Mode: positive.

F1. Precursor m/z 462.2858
351.232/10000 = C24H31O2+ (C2H9NO4 lost);
323.238/9502 = C23H31O+ (C3H9NO5 lost);
295.242/4658 = C22H31+ (C4H9NO6 lost);
333.223/4080 = C24H29O+ (C2H11NO5 lost);
95.086/4021 = C7H11+;
341.246/3782;
305.227/3328 = C23H29+ (C3H11NO6 lost);
369.242/3271 = C24H33O3+ (C2H7NO3 lost);
313.253/2249 = C22H33O+ (C4H7NO5 lost);
462.284/2155 = C26H40NO6+ (precursor);
81.070/1940 = C6H9+;
109.102/1904 = C8H13+;
145.102/1699 = C11H13+;
303.195/1682 = C19H27O3+ (C7H13NO3 lost);
229.160/1615 = C16H21O+;
211.149/1582 = C16H19+;
185.132/1460 = C14H17+;
201.165/1442 = C15H21+;
285.186/1304 = C19H25O2+ (C7H15NO4 lost);
199.148/1281 = C15H19+;
159.117/1249 = C12H15+;
281.189/1133;
209.117/1069 = C12H17O3+;
197.134/1065 = C15H17+;
121.102/1025 = C9H13+;
223.148/994 = C17H19+;
107.086/975 = C8H11+;
126.022/929;
239.180/906 = C18H23+;
189.128/839 = C13H17O+;
119.086/826 = C9H11+;
253.159/817 = C18H21O+;
189.164/790 = C14H21+;
183.117/783 = C14H15+;
143.086/766 = C11H11+;
309.187/753
Annotation: Ion formula C26H40NO6+; adduct and structure open. Class: Steroids and steroid derivatives. Retention 6.2 min.

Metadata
Species: Mus musculus
Acquired on: Q Exactive
Preparation in this study: Microflow LC on a Q Exactive.
Study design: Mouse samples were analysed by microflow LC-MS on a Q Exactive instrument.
Method: microflow LC, Q Exactive
Data set: 07192021 samples QE data
